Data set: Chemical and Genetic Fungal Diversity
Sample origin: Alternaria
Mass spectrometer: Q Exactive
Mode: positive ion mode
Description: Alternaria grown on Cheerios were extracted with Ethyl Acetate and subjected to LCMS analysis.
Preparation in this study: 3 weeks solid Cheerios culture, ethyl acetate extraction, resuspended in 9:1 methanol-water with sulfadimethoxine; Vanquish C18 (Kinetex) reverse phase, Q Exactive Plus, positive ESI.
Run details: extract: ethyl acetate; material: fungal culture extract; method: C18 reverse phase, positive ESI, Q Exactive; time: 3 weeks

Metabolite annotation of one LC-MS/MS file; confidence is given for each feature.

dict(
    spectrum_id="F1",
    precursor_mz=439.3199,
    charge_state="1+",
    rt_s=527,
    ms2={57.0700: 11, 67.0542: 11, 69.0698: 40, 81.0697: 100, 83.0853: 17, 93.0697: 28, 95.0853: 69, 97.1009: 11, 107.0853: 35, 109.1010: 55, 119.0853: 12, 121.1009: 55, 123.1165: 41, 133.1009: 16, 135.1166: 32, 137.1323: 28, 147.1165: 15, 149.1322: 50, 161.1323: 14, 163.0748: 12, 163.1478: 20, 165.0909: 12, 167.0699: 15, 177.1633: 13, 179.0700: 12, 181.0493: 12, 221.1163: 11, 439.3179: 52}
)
Ion formula C29H43O3+; adduct and structure open. Likely class: Prenol lipids.
Annotated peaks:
  439.3179 precursor
  221.1163 C13H17O3+
  179.0700 C10H11O3+
  177.1633 C13H21+
  167.0699 C9H11O3+
  165.0909 C10H13O2+
  163.1478 C12H19+
  163.0748 C10H11O2+
  161.1323 C12H17+
  149.1322 C11H17+
  147.1165 C11H15+
  137.1323 C10H17+
  135.1166 C10H15+
  133.1009 C10H13+
  123.1165 C9H15+
  119.0853 C9H11+
  109.1010 C8H13+
  107.0853 C8H11+
  97.1009 C7H13+
  95.0853 C7H11+
  93.0697 C7H9+
  83.0853 C6H11+
  81.0697 C6H9+
  69.0698 C5H9+
  67.0542 C5H7+
  57.0700 C4H9+

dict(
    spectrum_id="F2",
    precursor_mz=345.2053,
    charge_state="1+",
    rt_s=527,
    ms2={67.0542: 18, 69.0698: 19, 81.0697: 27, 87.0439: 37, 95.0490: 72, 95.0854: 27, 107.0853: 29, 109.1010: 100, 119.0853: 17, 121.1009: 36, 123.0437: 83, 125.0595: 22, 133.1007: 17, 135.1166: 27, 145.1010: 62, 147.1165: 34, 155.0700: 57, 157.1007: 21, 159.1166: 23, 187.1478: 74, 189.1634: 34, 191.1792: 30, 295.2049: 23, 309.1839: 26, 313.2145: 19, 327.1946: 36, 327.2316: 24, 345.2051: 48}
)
Ion formula C21H29O4+; adduct and structure open.
Annotated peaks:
  345.2051 precursor
  327.1946 C21H27O3+
  309.1839 C21H25O2+
  191.1792 C14H23+
  189.1634 C14H21+
  187.1478 C14H19+
  159.1166 C12H15+
  157.1007 C12H13+
  155.0700 C8H11O3+
  147.1165 C11H15+
  145.1010 C11H13+
  135.1166 C10H15+
  133.1007 C10H13+
  125.0595 C7H9O2+
  123.0437 C7H7O2+
  119.0853 C9H11+
  109.1010 C8H13+
  107.0853 C8H11+
  95.0854 C7H11+
  95.0490 C6H7O+
  87.0439 C4H7O2+
  81.0697 C6H9+
  69.0698 C5H9+
  67.0542 C5H7+

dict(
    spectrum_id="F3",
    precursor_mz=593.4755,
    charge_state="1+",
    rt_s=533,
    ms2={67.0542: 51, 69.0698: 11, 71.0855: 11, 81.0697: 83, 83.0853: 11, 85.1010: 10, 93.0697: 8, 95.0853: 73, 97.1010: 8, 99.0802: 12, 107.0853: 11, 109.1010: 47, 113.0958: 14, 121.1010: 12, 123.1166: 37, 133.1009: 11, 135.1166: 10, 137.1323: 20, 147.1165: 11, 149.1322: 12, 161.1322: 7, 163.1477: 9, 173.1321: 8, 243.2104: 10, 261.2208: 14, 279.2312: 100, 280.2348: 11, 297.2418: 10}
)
Ion formula C36H65O6+; adduct and structure open.
Annotated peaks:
  297.2418 C18H33O3+
  279.2312 C18H31O2+
  261.2208 C18H29O+
  243.2104 C18H27+
  173.1321 C13H17+
  163.1477 C12H19+
  161.1322 C12H17+
  149.1322 C11H17+
  147.1165 C11H15+
  137.1323 C10H17+
  135.1166 C10H15+
  133.1009 C10H13+
  123.1166 C9H15+
  113.0958 C7H13O+
  109.1010 C8H13+
  107.0853 C8H11+
  99.0802 C6H11O+
  97.1010 C7H13+
  95.0853 C7H11+
  93.0697 C7H9+
  85.1010 C6H13+
  83.0853 C6H11+
  81.0697 C6H9+
  71.0855 C5H11+
  69.0698 C5H9+
  67.0542 C5H7+

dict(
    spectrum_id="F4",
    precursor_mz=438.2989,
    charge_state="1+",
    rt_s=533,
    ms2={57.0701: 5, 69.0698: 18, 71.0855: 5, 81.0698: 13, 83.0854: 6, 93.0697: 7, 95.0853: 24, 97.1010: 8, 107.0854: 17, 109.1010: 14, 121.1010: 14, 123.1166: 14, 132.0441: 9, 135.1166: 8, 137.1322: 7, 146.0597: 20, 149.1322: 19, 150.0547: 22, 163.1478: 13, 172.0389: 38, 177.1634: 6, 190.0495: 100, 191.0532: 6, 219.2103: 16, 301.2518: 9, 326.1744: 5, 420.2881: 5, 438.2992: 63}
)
Likely formula C28H39NO3 ([M+H]+, ion C28H40NO3+).
Annotated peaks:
  438.2992 precursor
  420.2881 C28H38NO2+
  326.1744 C20H24NO3+
  301.2518 C21H33O+
  219.2103 C16H27+
  190.0495 C10H8NO3+
  177.1634 C13H21+
  172.0389 C10H6NO2+
  163.1478 C12H19+
  150.0547 C8H8NO2+
  149.1322 C11H17+
  146.0597 C9H8NO+
  137.1322 C10H17+
  135.1166 C10H15+
  132.0441 C8H6NO+
  123.1166 C9H15+
  109.1010 C8H13+
  107.0854 C8H11+
  97.1010 C7H13+
  95.0853 C7H11+
  93.0697 C7H9+
  83.0854 C6H11+
  81.0698 C6H9+
  71.0855 C5H11+
  69.0698 C5H9+
  57.0701 C4H9+

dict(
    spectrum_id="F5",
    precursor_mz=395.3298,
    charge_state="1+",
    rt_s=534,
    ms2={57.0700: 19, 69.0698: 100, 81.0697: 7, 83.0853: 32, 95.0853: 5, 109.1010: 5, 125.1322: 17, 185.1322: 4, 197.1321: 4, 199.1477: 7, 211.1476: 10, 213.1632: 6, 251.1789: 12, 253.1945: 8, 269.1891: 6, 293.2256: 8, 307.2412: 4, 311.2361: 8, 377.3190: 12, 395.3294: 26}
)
Ion formula C28H43O+; adduct and structure open. Likely class: Steroids and steroid derivatives.
Annotated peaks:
  395.3294 precursor
  377.3190 C28H41+
  311.2361 C22H31O+
  307.2412 C23H31+
  293.2256 C22H29+
  269.1891 C19H25O+
  253.1945 C19H25+
  251.1789 C19H23+
  213.1632 C16H21+
  211.1476 C16H19+
  199.1477 C15H19+
  197.1321 C15H17+
  185.1322 C14H17+
  125.1322 C9H17+
  109.1010 C8H13+
  95.0853 C7H11+
  83.0853 C6H11+
  81.0697 C6H9+
  69.0698 C5H9+
  57.0700 C4H9+

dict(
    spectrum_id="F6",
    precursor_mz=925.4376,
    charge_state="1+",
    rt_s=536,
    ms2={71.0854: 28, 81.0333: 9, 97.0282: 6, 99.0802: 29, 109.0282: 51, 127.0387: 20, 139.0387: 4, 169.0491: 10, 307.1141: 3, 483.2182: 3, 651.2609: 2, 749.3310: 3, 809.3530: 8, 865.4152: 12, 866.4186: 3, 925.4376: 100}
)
Likely formula C44H70O19 ([M+Na]+, ion C44H70NaO19+).
Annotated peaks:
  925.4376 precursor
  865.4152 C42H66NaO17+
  809.3530 C38H58NaO17+
  651.2609 C30H44NaO14+
  483.2182 C22H36NaO10+
  307.1141 C14H20NaO6+
  169.0491 C8H9O4+
  139.0387 C7H7O3+
  127.0387 C6H7O3+
  109.0282 C6H5O2+
  99.0802 C6H11O+
  97.0282 C5H5O2+
  81.0333 C5H5O+
  71.0854 C5H11+

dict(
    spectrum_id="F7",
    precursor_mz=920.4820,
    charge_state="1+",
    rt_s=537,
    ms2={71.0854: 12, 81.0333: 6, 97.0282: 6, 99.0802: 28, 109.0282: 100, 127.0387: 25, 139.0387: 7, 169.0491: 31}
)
Likely formula C44H70O19 ([M+NH4]+, ion C44H74NO19+). Likely class: Saccharolipids.
Annotated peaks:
  169.0491 C8H9O4+
  139.0387 C7H7O3+
  127.0387 C6H7O3+
  109.0282 C6H5O2+
  99.0802 C6H11O+
  97.0282 C5H5O2+
  81.0333 C5H5O+
  71.0854 C5H11+

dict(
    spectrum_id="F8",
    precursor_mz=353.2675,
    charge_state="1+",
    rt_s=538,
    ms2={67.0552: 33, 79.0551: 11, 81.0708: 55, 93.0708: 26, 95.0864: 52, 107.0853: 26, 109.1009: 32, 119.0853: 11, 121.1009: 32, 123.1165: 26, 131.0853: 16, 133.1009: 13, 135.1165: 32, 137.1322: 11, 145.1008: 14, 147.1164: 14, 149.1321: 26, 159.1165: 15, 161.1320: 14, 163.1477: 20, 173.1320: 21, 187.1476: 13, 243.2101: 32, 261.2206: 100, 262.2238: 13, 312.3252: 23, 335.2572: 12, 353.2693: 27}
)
Ion formula C21H37O4+; adduct and structure open. Likely class: Fatty Acyls.
Annotated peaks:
  353.2693 precursor
  335.2572 C21H35O3+
  261.2206 C18H29O+
  243.2101 C18H27+
  187.1476 C14H19+
  173.1320 C13H17+
  163.1477 C12H19+
  161.1320 C12H17+
  159.1165 C12H15+
  149.1321 C11H17+
  147.1164 C11H15+
  145.1008 C11H13+
  137.1322 C10H17+
  135.1165 C10H15+
  133.1009 C10H13+
  131.0853 C10H11+
  123.1165 C9H15+
  119.0853 C9H11+
  109.1009 C8H13+
  107.0853 C8H11+

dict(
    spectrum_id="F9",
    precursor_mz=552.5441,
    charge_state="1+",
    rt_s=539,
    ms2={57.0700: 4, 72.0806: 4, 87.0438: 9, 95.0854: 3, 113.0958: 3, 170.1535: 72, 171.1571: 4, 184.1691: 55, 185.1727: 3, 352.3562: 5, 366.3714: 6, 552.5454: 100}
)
Likely formula C34H69N3O2 ([M+H]+, ion C34H70N3O2+). Likely class: Fatty Acyls.
Annotated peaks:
  552.5454 precursor
  366.3714 C24H48NO+
  352.3562 C23H46NO+
  184.1691 C11H22NO+
  170.1535 C10H20NO+
  113.0958 C7H13O+
  95.0854 C7H11+
  87.0438 C4H7O2+
  72.0806 C4H10N+
  57.0700 C4H9+
Possible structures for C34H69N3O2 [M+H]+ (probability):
  CCCCCCCCCCCCCCCCCCCC(=O)NCCCCNCCCNC(=O)CCCCCC (in silico): 12%
  something else: 88%

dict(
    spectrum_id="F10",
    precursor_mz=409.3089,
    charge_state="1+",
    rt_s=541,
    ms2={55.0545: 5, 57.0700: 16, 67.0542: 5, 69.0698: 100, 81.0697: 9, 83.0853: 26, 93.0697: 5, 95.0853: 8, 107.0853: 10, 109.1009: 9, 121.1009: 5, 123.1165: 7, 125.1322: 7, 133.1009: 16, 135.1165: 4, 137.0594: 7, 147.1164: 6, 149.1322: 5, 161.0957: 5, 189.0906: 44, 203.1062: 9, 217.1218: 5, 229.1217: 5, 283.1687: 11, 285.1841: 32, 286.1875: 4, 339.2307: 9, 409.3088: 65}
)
Ion formula C28H41O2+; adduct and structure open. Likely class: Steroids and steroid derivatives.
Annotated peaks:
  409.3088 precursor
  339.2307 C23H31O2+
  285.1841 C19H25O2+
  283.1687 C19H23O2+
  229.1217 C15H17O2+
  217.1218 C14H17O2+
  203.1062 C13H15O2+
  189.0906 C12H13O2+
  161.0957 C11H13O+
  149.1322 C11H17+
  147.1164 C11H15+
  137.0594 C8H9O2+
  135.1165 C10H15+
  133.1009 C10H13+
  125.1322 C9H17+
  123.1165 C9H15+
  109.1009 C8H13+
  107.0853 C8H11+
  95.0853 C7H11+
  93.0697 C7H9+
  83.0853 C6H11+
  81.0697 C6H9+
  69.0698 C5H9+
  67.0542 C5H7+
  57.0700 C4H9+
  55.0545 C4H7+

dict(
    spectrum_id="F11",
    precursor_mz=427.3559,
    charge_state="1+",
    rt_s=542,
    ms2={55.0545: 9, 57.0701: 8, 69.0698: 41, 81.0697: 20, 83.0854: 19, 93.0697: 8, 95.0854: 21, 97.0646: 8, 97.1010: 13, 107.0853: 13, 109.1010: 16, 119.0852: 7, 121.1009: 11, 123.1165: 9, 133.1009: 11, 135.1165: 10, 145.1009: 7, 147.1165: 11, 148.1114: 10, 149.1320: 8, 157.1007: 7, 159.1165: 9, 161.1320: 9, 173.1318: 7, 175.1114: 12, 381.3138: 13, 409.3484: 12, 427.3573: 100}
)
Likely formula C29H46O2 ([M+H]+, ion C29H47O2+). Likely class: Steroids and steroid derivatives.
Annotated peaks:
  427.3573 precursor
  381.3138 C27H41O+
  175.1114 C12H15O+
  173.1318 C13H17+
  161.1320 C12H17+
  159.1165 C12H15+
  157.1007 C12H13+
  149.1320 C11H17+
  147.1165 C11H15+
  145.1009 C11H13+
  135.1165 C10H15+
  133.1009 C10H13+
  123.1165 C9H15+
  119.0852 C9H11+
  109.1010 C8H13+
  107.0853 C8H11+
  97.1010 C7H13+
  97.0646 C6H9O+
  95.0854 C7H11+
  93.0697 C7H9+
  83.0854 C6H11+
  81.0697 C6H9+
  69.0698 C5H9+
  57.0701 C4H9+
  55.0545 C4H7+

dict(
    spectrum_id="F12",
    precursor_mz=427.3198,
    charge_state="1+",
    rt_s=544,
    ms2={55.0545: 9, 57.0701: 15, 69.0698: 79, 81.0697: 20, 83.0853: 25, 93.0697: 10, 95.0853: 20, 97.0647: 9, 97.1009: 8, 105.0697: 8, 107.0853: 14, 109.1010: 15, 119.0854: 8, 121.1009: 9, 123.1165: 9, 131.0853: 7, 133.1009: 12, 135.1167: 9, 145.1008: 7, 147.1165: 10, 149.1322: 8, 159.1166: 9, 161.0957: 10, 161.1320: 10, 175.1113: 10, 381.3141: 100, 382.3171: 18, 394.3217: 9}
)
Likely formula C28H42O3 ([M+H]+, ion C28H43O3+). Likely class: Steroids and steroid derivatives.
Annotated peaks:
  381.3141 C27H41O+
  175.1113 C12H15O+
  161.1320 C12H17+
  161.0957 C11H13O+
  159.1166 C12H15+
  149.1322 C11H17+
  147.1165 C11H15+
  145.1008 C11H13+
  135.1167 C10H15+
  133.1009 C10H13+
  131.0853 C10H11+
  123.1165 C9H15+
  119.0854 C9H11+
  109.1010 C8H13+
  107.0853 C8H11+
  105.0697 C8H9+
  97.1009 C7H13+
  97.0647 C6H9O+
  95.0853 C7H11+
  93.0697 C7H9+
  83.0853 C6H11+
  81.0697 C6H9+
  69.0698 C5H9+
  57.0701 C4H9+
  55.0545 C4H7+

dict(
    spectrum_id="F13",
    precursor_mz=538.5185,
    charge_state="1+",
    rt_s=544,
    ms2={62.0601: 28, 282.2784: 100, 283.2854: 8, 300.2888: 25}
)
Likely formula C34H67NO3 ([M+H]+, ion C34H68NO3+). Likely class: Fatty Acyls.
Annotated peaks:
  300.2888 C18H38NO2+
  282.2784 C18H36NO+
  62.0601 C2H8NO+
Possible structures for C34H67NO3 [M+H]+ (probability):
  2-(hexadecanoylamino)ethyl hexadecanoate, CCCCCCCCCCCCCCCC(=O)NCCOC(=O)CCCCCCCCCCCCCCC: 15%
  N-hexadecanoyl-N-(2-hydroxyethyl)hexadecanamide, CCCCCCCCCCCCCCCC(=O)N(CCO)C(=O)CCCCCCCCCCCCCCC: 15%
  2-(2-heptylnonanoylamino)ethyl 2-hexyldecanoate, CCCCCCCCC(CCCCCC)C(=O)OCCNC(=O)C(CCCCCCC)CCCCCCC: 4%
  something else: 66%

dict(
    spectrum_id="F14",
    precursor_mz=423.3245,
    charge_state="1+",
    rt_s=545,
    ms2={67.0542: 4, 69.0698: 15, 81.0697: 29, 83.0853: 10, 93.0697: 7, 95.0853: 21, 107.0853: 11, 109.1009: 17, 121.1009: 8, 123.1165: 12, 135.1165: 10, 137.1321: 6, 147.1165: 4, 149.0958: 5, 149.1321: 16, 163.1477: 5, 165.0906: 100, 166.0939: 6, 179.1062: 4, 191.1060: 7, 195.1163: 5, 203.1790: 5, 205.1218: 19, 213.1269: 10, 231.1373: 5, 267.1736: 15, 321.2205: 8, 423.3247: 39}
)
Ion formula C29H43O2+; adduct and structure open. Likely class: Prenol lipids.
Annotated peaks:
  423.3247 precursor
  321.2205 C23H29O+
  267.1736 C19H23O+
  231.1373 C15H19O2+
  213.1269 C15H17O+
  205.1218 C13H17O2+
  203.1790 C15H23+
  195.1163 C15H15+
  191.1060 C12H15O2+
  179.1062 C11H15O2+
  165.0906 C10H13O2+
  163.1477 C12H19+
  149.1321 C11H17+
  149.0958 C10H13O+
  147.1165 C11H15+
  137.1321 C10H17+
  135.1165 C10H15+
  123.1165 C9H15+
  109.1009 C8H13+
  107.0853 C8H11+
  95.0853 C7H11+
  93.0697 C7H9+
  83.0853 C6H11+
  81.0697 C6H9+
  69.0698 C5H9+
  67.0542 C5H7+
Possible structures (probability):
  Vatiquinone, CC(C)=CCCC(C)=CCCC(C)=CCCC(C)(O)CCC1=C(C)C(=O)C(C)=C(C)C1=O as [M+H-H2O]+: 30%
  CC(C)=CCCC(C)=CC=CC(C)=CCCC1(C)CCc2c(C)c(O)c(C)c(C)c2O1 as [M+H]+: 10%
  something else: 60%

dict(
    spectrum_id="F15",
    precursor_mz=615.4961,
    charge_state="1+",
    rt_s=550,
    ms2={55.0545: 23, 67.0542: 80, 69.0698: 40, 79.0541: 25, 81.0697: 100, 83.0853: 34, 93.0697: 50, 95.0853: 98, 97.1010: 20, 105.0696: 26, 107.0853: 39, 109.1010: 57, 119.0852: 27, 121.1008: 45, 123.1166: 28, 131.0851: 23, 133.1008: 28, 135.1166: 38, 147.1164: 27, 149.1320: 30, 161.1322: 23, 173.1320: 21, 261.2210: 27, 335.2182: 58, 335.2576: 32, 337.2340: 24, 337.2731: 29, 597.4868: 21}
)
Ion formula C39H67O5+; adduct and structure open. Likely class: Glycerolipids.
Annotated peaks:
  597.4868 C39H65O4+
  337.2731 C21H37O3+
  335.2576 C21H35O3+
  261.2210 C18H29O+
  173.1320 C13H17+
  161.1322 C12H17+
  149.1320 C11H17+
  147.1164 C11H15+
  135.1166 C10H15+
  133.1008 C10H13+
  131.0851 C10H11+
  123.1166 C9H15+
  119.0852 C9H11+
  109.1010 C8H13+
  107.0853 C8H11+
  105.0696 C8H9+
  97.1010 C7H13+
  95.0853 C7H11+
  93.0697 C7H9+
  83.0853 C6H11+
  81.0697 C6H9+
  79.0541 C6H7+
  69.0698 C5H9+
  67.0542 C5H7+
  55.0545 C4H7+

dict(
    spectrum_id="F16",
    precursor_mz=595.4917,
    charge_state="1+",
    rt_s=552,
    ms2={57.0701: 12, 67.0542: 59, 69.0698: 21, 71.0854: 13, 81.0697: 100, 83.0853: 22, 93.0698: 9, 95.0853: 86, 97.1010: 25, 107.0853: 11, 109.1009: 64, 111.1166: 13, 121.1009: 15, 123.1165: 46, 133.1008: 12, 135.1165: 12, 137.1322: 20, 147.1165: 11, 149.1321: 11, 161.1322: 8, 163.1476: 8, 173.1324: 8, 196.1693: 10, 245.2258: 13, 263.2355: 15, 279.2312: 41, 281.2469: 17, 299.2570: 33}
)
Ion formula probably C36H67O6+.
Annotated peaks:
  299.2570 C18H35O3+
  281.2469 C18H33O2+
  279.2312 C18H31O2+
  263.2355 C18H31O+
  245.2258 C18H29+
  173.1324 C13H17+
  163.1476 C12H19+
  161.1322 C12H17+
  149.1321 C11H17+
  147.1165 C11H15+
  137.1322 C10H17+
  135.1165 C10H15+
  133.1008 C10H13+
  123.1165 C9H15+
  111.1166 C8H15+
  109.1009 C8H13+
  107.0853 C8H11+
  97.1010 C7H13+
  95.0853 C7H11+
  93.0698 C7H9+
  83.0853 C6H11+
  81.0697 C6H9+
  71.0854 C5H11+
  69.0698 C5H9+
  67.0542 C5H7+
  57.0701 C4H9+

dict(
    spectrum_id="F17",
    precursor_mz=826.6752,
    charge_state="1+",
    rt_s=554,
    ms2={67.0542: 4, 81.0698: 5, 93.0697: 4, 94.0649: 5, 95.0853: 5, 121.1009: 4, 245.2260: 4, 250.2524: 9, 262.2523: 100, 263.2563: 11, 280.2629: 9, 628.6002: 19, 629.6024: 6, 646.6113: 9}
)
Likely formula C48H91NO9 ([M+H]+, ion C48H92NO9+). Likely class: Sphingolipids.
Annotated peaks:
  646.6113 C42H80NO3+
  628.6002 C42H78NO2+
  280.2629 C18H34NO+
  262.2523 C18H32N+
  250.2524 C17H32N+
  245.2260 C18H29+
  95.0853 C7H11+
  94.0649 C6H8N+
  93.0697 C7H9+
  81.0698 C6H9+
  67.0542 C5H7+

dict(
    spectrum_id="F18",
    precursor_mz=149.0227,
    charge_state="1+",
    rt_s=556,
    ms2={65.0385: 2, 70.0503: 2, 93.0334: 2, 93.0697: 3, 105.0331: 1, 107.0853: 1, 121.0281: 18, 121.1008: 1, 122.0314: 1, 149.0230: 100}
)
Ion formula C8H5O3+; adduct and structure open.
Annotated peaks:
  149.0230 precursor
  121.0281 C7H5O2+
  105.0331 C7H5O+
  93.0334 C6H5O+
  65.0385 C5H5+

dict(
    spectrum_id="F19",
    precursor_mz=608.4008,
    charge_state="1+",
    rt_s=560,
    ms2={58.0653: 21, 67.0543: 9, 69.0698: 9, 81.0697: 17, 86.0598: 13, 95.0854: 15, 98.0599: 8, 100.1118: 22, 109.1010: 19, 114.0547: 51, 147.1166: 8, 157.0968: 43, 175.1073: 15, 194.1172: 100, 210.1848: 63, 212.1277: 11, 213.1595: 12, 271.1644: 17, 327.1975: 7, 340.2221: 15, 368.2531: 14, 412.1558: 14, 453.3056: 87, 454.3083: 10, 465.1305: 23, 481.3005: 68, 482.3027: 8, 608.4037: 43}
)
Likely formula C31H53N5O7 ([M+H]+, ion C31H54N5O7+). Likely class: Peptidomimetics.
Annotated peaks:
  608.4037 precursor
  481.3005 C24H41N4O6+
  453.3056 C23H41N4O5+
  368.2531 C19H34N3O4+
  340.2221 C17H30N3O4+
  271.1644 C13H23N2O4+
  213.1595 C11H21N2O2+
  212.1277 C11H18NO3+
  210.1848 C13H24NO+
  194.1172 C11H16NO2+
  175.1073 C7H15N2O3+
  157.0968 C7H13N2O2+
  147.1166 C11H15+
  114.0547 C5H8NO2+
  109.1010 C8H13+
  100.1118 C6H14N+
  98.0599 C5H8NO+
  95.0854 C7H11+
  86.0598 C4H8NO+
  81.0697 C6H9+
  69.0698 C5H9+
  67.0543 C5H7+
  58.0653 C3H8N+
Possible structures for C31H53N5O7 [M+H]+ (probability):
  CCC(C)C1NC(=O)C2CCCN2C(=O)C(C(C)CC)OC(=O)CCNC(=O)C(C)N(C)C(=O)C(C(C)CC)N(C)C1=O: 10%
  CCC(C)C1N=C(O)C2CCCN2C(=O)C(CC(C)C)OC(=O)CCN=C(O)C(C)N(C)C(=O)C(C(C)CC)N(C)C1=O: 6%
  something else: 84%

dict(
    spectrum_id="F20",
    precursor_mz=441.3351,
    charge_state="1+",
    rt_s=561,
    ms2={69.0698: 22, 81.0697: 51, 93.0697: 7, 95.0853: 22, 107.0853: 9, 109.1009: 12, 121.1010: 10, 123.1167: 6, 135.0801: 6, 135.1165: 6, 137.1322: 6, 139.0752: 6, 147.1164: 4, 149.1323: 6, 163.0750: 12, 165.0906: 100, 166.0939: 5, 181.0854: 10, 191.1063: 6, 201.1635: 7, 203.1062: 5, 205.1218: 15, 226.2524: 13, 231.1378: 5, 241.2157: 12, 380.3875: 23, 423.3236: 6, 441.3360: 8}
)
Ion formula C29H45O3+; adduct and structure open. Likely class: Prenol lipids.
Annotated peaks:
  441.3360 precursor
  423.3236 C29H43O2+
  241.2157 C15H29O2+
  231.1378 C15H19O2+
  205.1218 C13H17O2+
  203.1062 C13H15O2+
  201.1635 C15H21+
  191.1063 C12H15O2+
  181.0854 C10H13O3+
  165.0906 C10H13O2+
  163.0750 C10H11O2+
  149.1323 C11H17+
  147.1164 C11H15+
  139.0752 C8H11O2+
  137.1322 C10H17+
  135.1165 C10H15+
  135.0801 C9H11O+
  123.1167 C9H15+
  109.1009 C8H13+
  107.0853 C8H11+
  95.0853 C7H11+
  93.0697 C7H9+
  81.0697 C6H9+
  69.0698 C5H9+

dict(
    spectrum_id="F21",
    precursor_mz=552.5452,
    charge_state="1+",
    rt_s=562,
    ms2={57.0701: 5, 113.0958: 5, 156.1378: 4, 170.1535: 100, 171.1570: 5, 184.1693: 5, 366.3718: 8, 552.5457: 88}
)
Likely formula C34H69N3O2 ([M+H]+, ion C34H70N3O2+). Likely class: Fatty Acyls.
Annotated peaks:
  552.5457 precursor
  366.3718 C24H48NO+
  184.1693 C11H22NO+
  170.1535 C10H20NO+
  156.1378 C9H18NO+
  113.0958 C7H13O+
  57.0701 C4H9+
Possible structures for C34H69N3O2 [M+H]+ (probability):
  CCCCCCCCCCCCCCCCCCCC(=O)NCCCCNCCCNC(=O)CCCCCC (in silico): 12%
  something else: 88%

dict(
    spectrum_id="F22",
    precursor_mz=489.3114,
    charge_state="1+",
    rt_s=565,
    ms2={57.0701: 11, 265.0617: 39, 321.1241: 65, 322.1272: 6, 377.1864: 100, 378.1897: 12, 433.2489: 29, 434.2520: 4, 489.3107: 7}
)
Likely formula C29H45O4P ([M+H]+, ion C29H46O4P+). Likely class: Organic phosphoric acids and derivatives.
Annotated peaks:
  489.3107 precursor
  433.2489 C25H38O4P+
  377.1864 C21H30O4P+
  321.1241 C17H22O4P+
  265.0617 C13H14O4P+
  57.0701 C4H9+
Possible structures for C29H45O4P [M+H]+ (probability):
  bis(2,4-ditert-butylphenyl) methyl phosphate, COP(=O)(Oc1ccc(C(C)(C)C)cc1C(C)(C)C)Oc1ccc(C(C)(C)C)cc1C(C)(C)C: 30%
  Cc1cc(C(C)(C)C)c(OP(=O)(O)Oc2ccc(C(C)(C)C)cc2C(C)(C)C)c(C(C)(C)C)c1 (in silico): 8%
  something else: 62%
